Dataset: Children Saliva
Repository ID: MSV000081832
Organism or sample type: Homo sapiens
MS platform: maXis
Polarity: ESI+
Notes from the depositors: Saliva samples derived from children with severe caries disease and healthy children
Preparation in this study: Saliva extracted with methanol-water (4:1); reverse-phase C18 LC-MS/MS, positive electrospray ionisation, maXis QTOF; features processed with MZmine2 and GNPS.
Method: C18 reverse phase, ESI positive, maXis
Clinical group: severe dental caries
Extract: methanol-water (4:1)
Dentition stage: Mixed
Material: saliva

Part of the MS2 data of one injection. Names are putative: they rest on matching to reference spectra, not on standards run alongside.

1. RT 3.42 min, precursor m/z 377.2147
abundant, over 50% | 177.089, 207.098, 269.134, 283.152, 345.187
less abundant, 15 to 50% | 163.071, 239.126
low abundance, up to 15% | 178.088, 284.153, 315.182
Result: Level 3: C14H28N6O6 | [M+H]+ | COCN(CO)c1nc(N(COC)COC)nc(N(COC)COC)n1 or isomer.
Fragment ions: 177.089 C7H9N6+; 239.126 C11H17N3O3+•; 283.152 C11H19N6O3+ loss of C3H10O3

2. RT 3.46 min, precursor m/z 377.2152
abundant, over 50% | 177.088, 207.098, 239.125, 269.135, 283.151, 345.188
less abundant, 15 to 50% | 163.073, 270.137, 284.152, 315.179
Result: [M+H]+ of C14H28N6O6; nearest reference COCN(CO)c1nc(N(COC)COC)nc(N(COC)COC)n1, or a close isomer.
Fragment ions: 163.073 C6H7N6+; 239.125 C8H19N2O6+; 269.135 C12H19N3O4+•; 283.151 C11H19N6O3+ loss of C3H10O3

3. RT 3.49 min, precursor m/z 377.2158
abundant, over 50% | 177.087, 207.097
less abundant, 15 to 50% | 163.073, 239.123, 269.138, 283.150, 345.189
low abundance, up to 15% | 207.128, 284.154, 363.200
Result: Level 3: C14H28N6O6 | [M+H]+ | COCN(CO)c1nc(N(COC)COC)nc(N(COC)COC)n1 or isomer.
Fragment ions: 163.073 C6H7N6+; 177.087 C6H13N2O4+; 207.097 C7H15N2O5+; 239.123 C8H19N2O6+; 269.138 C12H19N3O4+•; 283.150 C11H19N6O3+ loss of C3H10O3

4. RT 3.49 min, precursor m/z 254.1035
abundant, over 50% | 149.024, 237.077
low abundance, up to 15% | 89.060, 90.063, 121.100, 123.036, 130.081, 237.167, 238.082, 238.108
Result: The ion is C12H16NO5+. Confidence 0.99.
Fragment ions: 89.060 C4H9O2+; 121.100 C9H13+; 149.024 C8H5O3+; 237.077 C12H13O5+ loss of NH3

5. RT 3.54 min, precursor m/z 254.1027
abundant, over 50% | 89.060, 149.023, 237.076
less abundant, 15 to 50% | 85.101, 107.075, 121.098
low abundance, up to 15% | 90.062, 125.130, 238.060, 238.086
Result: The ion is C12H16NO5+. Confidence 0.99.
Fragment ions: 85.101 C6H13+; 89.060 C4H9O2+; 149.023 C8H5O3+; 237.076 C12H13O5+ loss of NH3

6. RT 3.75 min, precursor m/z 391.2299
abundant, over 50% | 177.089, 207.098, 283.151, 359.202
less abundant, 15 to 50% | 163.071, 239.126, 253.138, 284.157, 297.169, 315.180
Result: [M+H]+ of C15H30N6O6. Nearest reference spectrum Hexa(methoxymethyl)melamine, COCN(COC)c1nc(N(COC)COC)nc(N(COC)COC)n1; the fit is partial, so an isomer is as likely. (Organic nitrogen compounds > Organonitrogen compounds).
Fragment ions: 177.089 C7H9N6+; 253.138 C9H21N2O6+; 283.151 C13H21N3O4+•; 315.180 C14H25N3O5+•; 359.202 C14H27N6O5+ loss of CH4O

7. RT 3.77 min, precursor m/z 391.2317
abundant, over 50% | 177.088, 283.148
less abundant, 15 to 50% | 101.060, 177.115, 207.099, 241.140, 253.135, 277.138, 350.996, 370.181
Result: Tentative: Hexa(methoxymethyl)melamine (C15H30N6O6, [M+H]+), COCN(COC)c1nc(N(COC)COC)nc(N(COC)COC)n1, or a close isomer. Belongs to Organic nitrogen compounds / Organonitrogen compounds.
Fragment ions: 177.088 C7H9N6+; 207.099 C8H11N6O+

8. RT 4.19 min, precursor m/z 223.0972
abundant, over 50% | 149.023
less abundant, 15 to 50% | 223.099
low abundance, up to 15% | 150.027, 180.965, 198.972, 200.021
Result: C12H15O4+; most likely C12H14O4 as [M+H]+. No structure assigned. Likely class: Benzene and substituted derivatives. Confidence 0.91.
Possible structures for C12H14O4 [M+H]+ (probability): Monobutyl phthalate, CCCCOC(=O)c1ccccc1C(=O)O, p=0.32; Diethyl phthalate, CCOC(=O)c1ccccc1C(=O)OCC, p=0.22; none of these, p=0.46
Fragment ions: 149.023 C8H5O3+ loss of C4H10O; 223.099 C12H15O4+ (precursor)

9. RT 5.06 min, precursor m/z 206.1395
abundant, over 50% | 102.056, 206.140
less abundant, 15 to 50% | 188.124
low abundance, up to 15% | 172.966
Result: C9H20NO4+; most likely C9H19NO4 as [M+H]+. No structure assigned. Confidence 0.92.
Possible structures for C9H19NO4 [M+H]+ (probability): Dexpanthenol, CC(C)(CO)C(O)C(=O)NCCCO, p=0.32; 2-(hydroxymethyl)-2-propylpiperidine-3,4,5-triol, CCCC1(CO)NCC(O)C(O)C1O, p=0.05; none of these, p=0.63
Fragment ions: 102.056 C4H8NO2+; 206.140 C9H20NO4+ (precursor)

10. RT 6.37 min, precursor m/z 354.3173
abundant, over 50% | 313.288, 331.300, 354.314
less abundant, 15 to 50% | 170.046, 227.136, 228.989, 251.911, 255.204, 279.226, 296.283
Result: No confident match or formula.

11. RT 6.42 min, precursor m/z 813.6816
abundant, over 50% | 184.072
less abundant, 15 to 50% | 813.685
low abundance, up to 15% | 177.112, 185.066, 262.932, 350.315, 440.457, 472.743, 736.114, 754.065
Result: sphingomyelin; SM 42:2;O2; C47H93N2O6P; [M+H]+.
Fragment ions: 184.072 C5H15NO4P+; 813.685 C47H94N2O6P+ (precursor)

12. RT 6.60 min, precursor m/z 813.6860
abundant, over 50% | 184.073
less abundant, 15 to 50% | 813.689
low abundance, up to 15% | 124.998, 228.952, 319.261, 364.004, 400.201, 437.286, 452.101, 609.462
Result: sphingomyelin; SM 42:2;O2; C47H93N2O6P; [M+H]+.
Fragment ions: 184.073 C5H15NO4P+; 813.689 C47H94N2O6P+ (precursor)

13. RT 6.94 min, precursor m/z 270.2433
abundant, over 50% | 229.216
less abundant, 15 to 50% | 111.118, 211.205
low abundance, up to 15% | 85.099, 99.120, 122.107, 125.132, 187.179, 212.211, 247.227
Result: The ion is C16H32NO2+. Confidence 0.97.
Fragment ions: 111.118 C8H15+; 125.132 C9H17+; 211.205 C14H27O+ loss of C2H5NO; 229.216 C14H29O2+ loss of C2H3N

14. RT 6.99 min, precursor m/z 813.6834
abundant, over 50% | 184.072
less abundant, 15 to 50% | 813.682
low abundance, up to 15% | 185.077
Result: SM 42:2;O2, C47H93N2O6P, [M+H]+; sphingomyelin by its class-specific fragments.

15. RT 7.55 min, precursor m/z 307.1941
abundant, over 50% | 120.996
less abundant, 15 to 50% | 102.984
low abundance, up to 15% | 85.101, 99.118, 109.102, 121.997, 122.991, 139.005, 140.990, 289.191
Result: C15H31O4S+; most likely C15H30O4S as [M+H]+. No structure assigned. Likely class: Sulfonyls. Confidence 0.95.
Fragment ions: 102.984 C3H3O2S+; 109.102 C8H13+; 120.996 C3H5O3S+; 139.005 C3H7O4S+

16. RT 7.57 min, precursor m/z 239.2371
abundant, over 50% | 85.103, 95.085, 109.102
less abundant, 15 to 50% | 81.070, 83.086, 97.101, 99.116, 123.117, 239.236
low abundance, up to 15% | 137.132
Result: The ion is C16H31O+. Likely class: Fatty Acyls. Confidence 1.00.
Fragment ions: 81.070 C6H9+; 83.086 C6H11+; 95.085 C7H11+; 97.101 C7H13+; 99.116 C7H15+; 109.102 C8H13+; 123.117 C9H15+; 137.132 C10H17+; 239.236 C16H31O+ (precursor)

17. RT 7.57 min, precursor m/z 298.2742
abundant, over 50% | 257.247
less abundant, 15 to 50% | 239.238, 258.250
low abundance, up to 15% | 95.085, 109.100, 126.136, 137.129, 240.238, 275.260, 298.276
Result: The ion is C18H36NO2+. Confidence 0.95.
Fragment ions: 95.085 C7H11+; 239.238 C16H31O+ loss of C2H5NO; 257.247 C16H33O2+ loss of C2H3N; 298.276 C18H36NO2+ (precursor)

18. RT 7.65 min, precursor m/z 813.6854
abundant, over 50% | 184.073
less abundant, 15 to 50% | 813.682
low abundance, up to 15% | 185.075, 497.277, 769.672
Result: SM 42:2;O2, C47H93N2O6P, [M+H]+; sphingomyelin by its class-specific fragments.
Fragment ions: 184.073 C5H15NO4P+; 813.682 C47H94N2O6P+ (precursor)

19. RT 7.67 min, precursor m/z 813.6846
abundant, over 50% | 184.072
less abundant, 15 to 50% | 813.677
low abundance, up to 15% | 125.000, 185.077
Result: Fragments are those of a sphingomyelin. Mass fits SM 42:2;O2, C47H93N2O6P, as [M+H]+.
Fragment ions: 184.072 C5H15NO4P+; 813.677 C47H94N2O6P+ (precursor)

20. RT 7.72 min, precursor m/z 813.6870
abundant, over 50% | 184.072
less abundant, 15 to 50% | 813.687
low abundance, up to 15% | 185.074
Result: Lipid: SM 42:2;O2 (C47H93N2O6P, [M+H]+).
Fragment ions: 184.072 C5H15NO4P+; 813.687 C47H94N2O6P+ (precursor)

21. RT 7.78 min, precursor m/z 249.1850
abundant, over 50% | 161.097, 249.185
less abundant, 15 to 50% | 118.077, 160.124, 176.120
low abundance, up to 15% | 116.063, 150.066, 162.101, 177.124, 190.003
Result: The ion is C16H25O2+. Confidence 0.96.
Fragment ions: 118.077 C9H10+•; 160.124 C12H16+•; 161.097 C11H13O+ loss of C5H12O; 176.120 C12H16O+•; 249.185 C16H25O2+ (precursor)

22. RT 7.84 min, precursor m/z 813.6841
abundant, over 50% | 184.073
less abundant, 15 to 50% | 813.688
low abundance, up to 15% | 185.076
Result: Level 3: SM 42:2;O2 | C47H93N2O6P | [M+H]+. Sum composition; the individual chains are not resolved.
Fragment ions: 184.073 C5H15NO4P+; 813.688 C47H94N2O6P+ (precursor)

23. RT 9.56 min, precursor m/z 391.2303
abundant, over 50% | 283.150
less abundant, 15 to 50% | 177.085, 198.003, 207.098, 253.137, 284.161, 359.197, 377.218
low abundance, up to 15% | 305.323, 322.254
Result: Formula C15H30N6O6, ion [M+H]+. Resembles Hexa(methoxymethyl)melamine (COCN(COC)c1nc(N(COC)COC)nc(N(COC)COC)n1) but not peak for peak; possibly an isomer. Class: Organonitrogen compounds.
